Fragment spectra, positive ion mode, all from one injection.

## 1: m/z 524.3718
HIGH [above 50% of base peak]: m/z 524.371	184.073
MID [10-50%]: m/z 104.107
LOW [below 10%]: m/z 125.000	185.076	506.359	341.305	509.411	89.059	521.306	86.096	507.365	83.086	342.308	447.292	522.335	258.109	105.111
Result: Fragments are those of a lysophosphatidylcholine. Mass fits LPC 18:0, C26H54NO7P, as [M+H]+. Observed at 382 s.
Peak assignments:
86.096 = C5H12N+
104.107 = C5H14NO+
125.000 = C2H6O4P+
184.073 = C5H15NO4P+
341.305 = C21H41O3+
506.359 = C26H53NO6P+ (loss of H2O)
524.371 = C26H55NO7P+ (precursor)

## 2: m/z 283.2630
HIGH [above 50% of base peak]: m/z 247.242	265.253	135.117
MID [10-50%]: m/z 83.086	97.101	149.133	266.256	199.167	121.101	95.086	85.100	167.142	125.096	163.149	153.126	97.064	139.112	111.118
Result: The ion is C18H35O2+. Observed at 382 s.
Peak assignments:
83.086 = C6H11+
85.100 = C6H13+
95.086 = C7H11+
97.101 = C7H13+
121.101 = C9H13+
125.096 = C8H13O+
135.117 = C10H15+
139.112 = C9H15O+
149.133 = C11H17+
167.142 = C11H19O+
247.242 = C18H31+ (loss of 2 H2O)
265.253 = C18H33O+ (loss of H2O)

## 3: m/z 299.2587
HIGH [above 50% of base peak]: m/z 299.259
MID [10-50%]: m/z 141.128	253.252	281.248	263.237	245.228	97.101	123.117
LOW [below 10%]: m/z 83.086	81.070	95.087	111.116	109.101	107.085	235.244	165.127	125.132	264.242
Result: The ion is C18H35O3+. Likely class: Fatty Acyls. Observed at 392 s.
Peak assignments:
81.070 = C6H9+
83.086 = C6H11+
97.101 = C7H13+
107.085 = C8H11+
109.101 = C8H13+
123.117 = C9H15+
125.132 = C9H17+
141.128 = C9H17O+
245.228 = C18H29+ (loss of 3 H2O)
253.252 = C17H33O+ (loss of CH2O2)
263.237 = C18H31O+ (loss of 2 H2O)
281.248 = C18H33O2+ (loss of H2O)
299.259 = C18H35O3+ (precursor)

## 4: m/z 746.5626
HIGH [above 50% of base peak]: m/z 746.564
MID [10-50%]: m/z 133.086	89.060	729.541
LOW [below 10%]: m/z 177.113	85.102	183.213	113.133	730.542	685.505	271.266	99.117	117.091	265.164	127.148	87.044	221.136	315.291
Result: Ion C37H80NO13+, likely [M+NH4]+ of C37H76O13; structure open. Likely class: Organooxygen compounds. Observed at 394 s.
Peak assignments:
85.102 = C6H13+
87.044 = C4H7O2+
89.060 = C4H9O2+
99.117 = C7H15+
113.133 = C8H17+
117.091 = C6H13O2+
127.148 = C9H19+
133.086 = C6H13O3+
177.113 = C8H17O4+
265.164 = C12H25O6+
746.564 = C37H80NO13+ (precursor)
Chance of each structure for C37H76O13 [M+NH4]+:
CCCCCCCCCCCCCOCCOCCOCCOCCOCCOCCOCCOCCOCCOCCOCCOCCO (34%)
CC(C)CCCCCCCCCCOCCOCCOCCOCCOCCOCCOCCOCCOCCOCCOCCOCCO (6%)
other (60%)

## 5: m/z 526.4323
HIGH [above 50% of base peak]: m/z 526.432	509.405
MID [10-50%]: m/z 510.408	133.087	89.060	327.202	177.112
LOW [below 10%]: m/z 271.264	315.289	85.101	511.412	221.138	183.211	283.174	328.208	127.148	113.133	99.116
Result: Ion C27H60NO8+, likely [M+NH4]+ of C27H56O8; structure open. Likely class: Organooxygen compounds. Observed at 399 s.
Peak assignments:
85.101 = C6H13+
271.264 = C17H35O2+
327.202 = C14H31O8+
509.405 = C27H57O8+ (loss of NH3)
526.432 = C27H60NO8+ (precursor)
Chance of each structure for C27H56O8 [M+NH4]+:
CCCCCCCCCCCCCOCCOCCOCCOCCOCCOCCOCCO (23%)
CC(C)CCCCCCCCCCOCCOCCOCCOCCOCCOCCOCCO (16%)
other (61%)

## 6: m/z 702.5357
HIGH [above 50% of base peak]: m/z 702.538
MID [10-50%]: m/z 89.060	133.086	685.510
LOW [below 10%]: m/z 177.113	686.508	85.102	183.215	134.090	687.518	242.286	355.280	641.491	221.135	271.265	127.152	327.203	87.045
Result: The ion is C35H76NO12+. Likely class: Organooxygen compounds. Observed at 402 s.
Peak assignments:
85.102 = C6H13+
87.045 = C4H7O2+
89.060 = C4H9O2+
133.086 = C6H13O3+
177.113 = C8H17O4+
685.510 = C35H73O12+ (loss of NH3)
686.508 = C34H72NO12+ (loss of CH4)
702.538 = C35H76NO12+ (precursor)

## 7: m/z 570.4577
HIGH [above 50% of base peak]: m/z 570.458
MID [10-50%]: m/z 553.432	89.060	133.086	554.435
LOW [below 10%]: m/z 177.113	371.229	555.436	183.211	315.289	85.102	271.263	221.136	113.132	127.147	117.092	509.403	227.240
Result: Ion C29H64NO9+, likely [M+NH4]+ of C29H60O9; structure open. Likely class: Organooxygen compounds. Observed at 404 s.
Peak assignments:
89.060 = C4H9O2+
133.086 = C6H13O3+
177.113 = C8H17O4+
183.211 = C13H27+
271.263 = C17H35O2+
371.229 = C16H35O9+
553.432 = C29H61O9+ (loss of NH3)
570.458 = C29H64NO9+ (precursor)
Chance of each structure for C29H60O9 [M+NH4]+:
CCCCCCCCCCCCCOCCOCCOCCOCCOCCOCCOCCOCCO (33%)
CC(C)CCCCCCCCCCOCCOCCOCCOCCOCCOCCOCCOCCO (7%)
other (60%)

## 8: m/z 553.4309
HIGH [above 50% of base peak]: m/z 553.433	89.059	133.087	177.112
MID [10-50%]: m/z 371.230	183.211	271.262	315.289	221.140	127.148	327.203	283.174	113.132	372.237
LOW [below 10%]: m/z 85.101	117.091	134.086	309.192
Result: Ion C29H61O9+, likely [M+H]+ of C29H60O9; structure open. Likely class: Organooxygen compounds. Observed at 405 s.
Peak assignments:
85.101 = C6H13+
89.059 = C4H9O2+
113.132 = C8H17+
117.091 = C6H13O2+
127.148 = C9H19+
133.087 = C6H13O3+
177.112 = C8H17O4+
183.211 = C13H27+
271.262 = C17H35O2+
283.174 = C12H27O7+
309.192 = C14H29O7+
315.289 = C19H39O3+
327.203 = C14H31O8+
553.433 = C29H61O9+ (precursor)
Chance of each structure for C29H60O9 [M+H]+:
CCCCCCCCCCCCCOCCOCCOCCOCCOCCOCCOCCOCCO (36%)
CC(C)CCCCCCCCCCOCCOCCOCCOCCOCCOCCOCCOCCO (5%)
other (59%)

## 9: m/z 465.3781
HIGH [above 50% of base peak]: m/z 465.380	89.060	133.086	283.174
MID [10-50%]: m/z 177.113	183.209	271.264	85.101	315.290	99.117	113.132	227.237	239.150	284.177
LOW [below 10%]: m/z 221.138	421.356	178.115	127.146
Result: Ion C25H53O7+, likely [M+H]+ of C25H52O7; structure open. Observed at 406 s.
Peak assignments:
85.101 = C6H13+
99.117 = C7H15+
113.132 = C8H17+
227.237 = C15H31O+
271.264 = C17H35O2+
283.174 = C12H27O7+
315.290 = C19H39O3+
465.380 = C25H53O7+ (precursor)
Chance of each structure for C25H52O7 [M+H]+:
CCCCCCCCCCCCCOCCOCCOCCOCCOCCOCCO (34%)
CC(C)CCCCCCCCCCOCCOCCOCCOCCOCCOCCO (13%)
other (53%)

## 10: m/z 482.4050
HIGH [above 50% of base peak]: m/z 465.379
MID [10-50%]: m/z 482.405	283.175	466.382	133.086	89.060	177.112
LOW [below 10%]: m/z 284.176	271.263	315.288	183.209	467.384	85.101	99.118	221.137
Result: Ion C25H56NO7+, likely [M+NH4]+ of C25H52O7; structure open. Likely class: Organooxygen compounds. Observed at 407 s.
Peak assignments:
283.175 = C12H27O7+
465.379 = C25H53O7+ (loss of NH3)
482.405 = C25H56NO7+ (precursor)
Chance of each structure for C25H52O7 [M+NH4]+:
CCCCCCCCCCCCCOCCOCCOCCOCCOCCOCCO (33%)
CC(C)CCCCCCCCCCOCCOCCOCCOCCOCCOCCO (15%)
other (52%)

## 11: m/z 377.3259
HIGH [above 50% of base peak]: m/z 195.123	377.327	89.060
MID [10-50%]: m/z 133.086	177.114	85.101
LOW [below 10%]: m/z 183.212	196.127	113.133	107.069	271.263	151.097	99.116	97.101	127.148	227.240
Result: The ion is C21H45O5+. Likely class: Organooxygen compounds. Observed at 408 s.
Peak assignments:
85.101 = C6H13+
107.069 = C4H11O3+
113.133 = C8H17+
151.097 = C6H15O4+
195.123 = C8H19O5+
271.263 = C17H35O2+
377.327 = C21H45O5+ (precursor)

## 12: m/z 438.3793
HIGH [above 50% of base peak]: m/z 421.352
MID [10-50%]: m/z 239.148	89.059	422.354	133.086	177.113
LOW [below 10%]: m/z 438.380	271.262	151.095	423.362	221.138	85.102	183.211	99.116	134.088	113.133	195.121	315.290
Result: Ion C23H52NO6+, likely [M+NH4]+ of C23H48O6; structure open. Likely class: Organooxygen compounds. Observed at 408 s.
Peak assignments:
151.095 = C6H15O4+
239.148 = C10H23O6+
421.352 = C23H49O6+ (loss of NH3)
438.380 = C23H52NO6+ (precursor)
Chance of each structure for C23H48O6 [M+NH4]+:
2-[2-[2-[2-(2-tridecoxyethoxy)ethoxy]ethoxy]ethoxy]ethanol, CCCCCCCCCCCCCOCCOCCOCCOCCOCCO (37%)
CCCCCCCCCCC(C)COCCOCCOCCOCCOCCO (in silico) (3%)
other (60%)

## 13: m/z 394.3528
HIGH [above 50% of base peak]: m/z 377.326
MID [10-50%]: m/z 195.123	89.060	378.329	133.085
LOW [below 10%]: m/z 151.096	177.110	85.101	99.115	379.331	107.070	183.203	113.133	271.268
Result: Ion C21H48NO5+, likely [M+NH4]+ of C21H44O5; structure open. Likely class: Organooxygen compounds. Observed at 408 s.
Peak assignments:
151.096 = C6H15O4+
195.123 = C8H19O5+
377.326 = C21H45O5+ (loss of NH3)
Chance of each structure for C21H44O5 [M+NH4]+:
2-[2-[2-(2-tridecoxyethoxy)ethoxy]ethoxy]ethanol, CCCCCCCCCCCCCOCCOCCOCCOCCO (26%)
2-[2-[2-[2-(11-methyldodecoxy)ethoxy]ethoxy]ethoxy]ethanol, CC(C)CCCCCCCCCCOCCOCCOCCOCCO (3%)
other (71%)

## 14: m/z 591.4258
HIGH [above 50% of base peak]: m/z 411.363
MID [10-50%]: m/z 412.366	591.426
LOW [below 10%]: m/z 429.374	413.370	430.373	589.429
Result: Ion C35H59O7+, likely [M+H]+ of C35H58O7; structure open. Observed at 427 s.
Peak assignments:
411.363 = C29H47O+
429.374 = C29H49O2+
591.426 = C35H59O7+ (precursor)
Chance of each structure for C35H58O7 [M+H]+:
CCC(CCC(C)C1CCC2C3C(=O)C=C4CC(OC5OC(CO)C(O)C(O)C5O)CCC4(C)C3CCC12C)C(C)C (47%)
other (53%)

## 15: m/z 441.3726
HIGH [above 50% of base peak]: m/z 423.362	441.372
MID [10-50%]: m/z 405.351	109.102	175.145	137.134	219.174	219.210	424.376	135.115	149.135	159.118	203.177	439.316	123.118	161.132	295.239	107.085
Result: The ion is C30H49O2+. Observed at 450 s.
Peak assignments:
107.085 = C8H11+
109.102 = C8H13+
123.118 = C9H15+
159.118 = C12H15+
161.132 = C12H17+
219.174 = C15H23O+
219.210 = C16H27+
405.351 = C30H45+ (loss of 2 H2O)
423.362 = C30H47O+ (loss of H2O)
441.372 = C30H49O2+ (precursor)

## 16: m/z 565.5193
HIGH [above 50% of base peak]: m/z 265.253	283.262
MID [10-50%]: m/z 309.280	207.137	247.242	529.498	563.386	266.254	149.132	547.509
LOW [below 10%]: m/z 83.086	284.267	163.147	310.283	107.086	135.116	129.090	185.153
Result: The ion is C36H69O4+. Likely class: Fatty Acyls. Observed at 458 s.
Peak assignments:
83.086 = C6H11+
107.086 = C8H11+
129.090 = C7H13O2+
135.116 = C10H15+
149.132 = C11H17+
185.153 = C11H21O2+
247.242 = C18H31+
265.253 = C18H33O+
283.262 = C18H35O2+
309.280 = C20H37O2+
529.498 = C36H65O2+ (loss of 2 H2O)
547.509 = C36H67O3+ (loss of H2O)

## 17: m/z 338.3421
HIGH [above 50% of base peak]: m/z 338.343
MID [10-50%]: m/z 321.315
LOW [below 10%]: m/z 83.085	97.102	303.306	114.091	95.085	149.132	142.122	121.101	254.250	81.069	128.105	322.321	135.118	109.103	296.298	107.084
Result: Ion C22H44NO+, likely [M+H]+ of C22H43NO; structure open. Likely class: Fatty Acyls. Observed at 499 s.
Peak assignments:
81.069 = C6H9+
83.085 = C6H11+
95.085 = C7H11+
97.102 = C7H13+
114.091 = C6H12NO+
121.101 = C9H13+
135.118 = C10H15+
149.132 = C11H17+
303.306 = C22H39+ (loss of H2O + NH3)
321.315 = C22H41O+ (loss of NH3)
338.343 = C22H44NO+ (precursor)

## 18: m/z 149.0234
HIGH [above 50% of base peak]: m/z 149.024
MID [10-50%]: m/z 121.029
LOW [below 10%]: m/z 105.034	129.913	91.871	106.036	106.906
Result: The ion is C8H5O3+. Observed at 499 s.
Peak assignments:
105.034 = C7H5O+ (loss of CO2)
121.029 = C7H5O2+ (loss of CO)
149.024 = C8H5O3+ (precursor)

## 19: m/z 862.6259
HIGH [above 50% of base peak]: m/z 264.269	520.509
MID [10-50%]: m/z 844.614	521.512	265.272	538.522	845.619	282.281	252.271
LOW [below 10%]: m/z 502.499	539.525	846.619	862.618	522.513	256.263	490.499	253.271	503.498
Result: C46H87NO13, seen as [M+H]+: Hex2Cer 18:1;O2/16:0. (dihexosylceramide). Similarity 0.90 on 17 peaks. Observed at 519 s.
Peak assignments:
256.263 = C16H34NO+
264.269 = C18H34N+
490.499 = C33H64NO+
502.499 = C34H64NO+
520.509 = C34H66NO2+
538.522 = C34H68NO3+
844.614 = C46H86NO12+ (loss of H2O)
845.619 = C46H87NO12+•
862.618 = C46H88NO13+ (precursor)

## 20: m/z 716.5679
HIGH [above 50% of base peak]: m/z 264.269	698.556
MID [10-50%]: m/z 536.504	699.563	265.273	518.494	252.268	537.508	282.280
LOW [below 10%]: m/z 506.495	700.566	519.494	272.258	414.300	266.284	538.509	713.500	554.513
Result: Ion C40H78NO9+, likely [M+H]+ of C40H77NO9; structure open. Likely class: Sphingolipids. Observed at 528 s.
Peak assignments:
252.268 = C17H34N+
264.269 = C18H34N+
282.280 = C18H36NO+
506.495 = C33H64NO2+
518.494 = C34H64NO2+
519.494 = C38H63+
536.504 = C34H66NO3+
698.556 = C40H76NO8+ (loss of H2O)

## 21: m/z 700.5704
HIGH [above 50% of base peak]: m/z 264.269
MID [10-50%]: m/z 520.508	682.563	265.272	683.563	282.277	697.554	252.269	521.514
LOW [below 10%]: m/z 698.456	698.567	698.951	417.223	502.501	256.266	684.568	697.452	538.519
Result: Head-group and chain ions give hexosylceramide: HexCer 18:1;O2/16:0, C40H77NO8, [M+H]+. Observed at 539 s.
Peak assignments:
252.269 = C17H34N+
264.269 = C18H34N+
502.501 = C34H64NO+
520.508 = C34H66NO2+
682.563 = C40H76NO7+ (loss of H2O)

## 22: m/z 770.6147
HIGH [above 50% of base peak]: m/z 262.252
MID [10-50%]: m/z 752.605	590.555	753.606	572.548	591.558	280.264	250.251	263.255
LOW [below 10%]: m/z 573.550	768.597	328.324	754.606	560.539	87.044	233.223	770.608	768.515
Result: Ion C44H84NO9+, likely [M+H]+ of C44H83NO9; structure open. Likely class: Sphingolipids. Observed at 578 s.
Peak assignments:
87.044 = C4H7O2+
262.252 = C18H32N+
280.264 = C18H34NO+
560.539 = C37H70NO2+
752.605 = C44H82NO8+ (loss of H2O)
770.608 = C44H84NO9+ (precursor)

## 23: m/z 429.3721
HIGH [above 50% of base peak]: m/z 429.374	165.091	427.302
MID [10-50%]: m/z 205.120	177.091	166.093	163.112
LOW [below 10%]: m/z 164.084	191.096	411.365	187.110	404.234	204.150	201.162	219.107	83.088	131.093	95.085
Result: The ion is C29H49O2+. Observed at 580 s.
Peak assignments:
95.085 = C7H11+
163.112 = C11H15O+
164.084 = C10H12O2+•
165.091 = C10H13O2+
177.091 = C11H13O2+
429.374 = C29H49O2+ (precursor)

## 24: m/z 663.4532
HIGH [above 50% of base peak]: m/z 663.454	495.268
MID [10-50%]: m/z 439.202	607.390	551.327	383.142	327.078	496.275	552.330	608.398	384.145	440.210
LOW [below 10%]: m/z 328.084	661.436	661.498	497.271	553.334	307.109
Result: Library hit: Tris(2,4-di-tert-butylphenyl)phosphate; C42H63O4P; [M+H]+; CC(C)(C)c1ccc(OP(=O)(Oc2ccc(C(C)(C)C)cc2C(C)(C)C)Oc2ccc(C(C)(C)C)cc2C(C)(C)C)c(C(C)(C)C)c1. Class: Organic phosphoric acids and derivatives. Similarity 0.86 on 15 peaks. Observed at 617 s.
Peak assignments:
327.078 = C18H16O4P+
383.142 = C22H24O4P+
439.202 = C26H32O4P+
440.210 = C26H33O4P+•
495.268 = C30H40O4P+
496.275 = C30H41O4P+•
551.327 = C34H48O4P+
607.390 = C38H56O4P+ (loss of C4H8)
608.398 = C38H57O4P+•
663.454 = C42H64O4P+ (precursor)

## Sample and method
Species: Homo sapiens
Mass spectrometer: maXis
Material: feces
Study: Danone fermentation study
Repository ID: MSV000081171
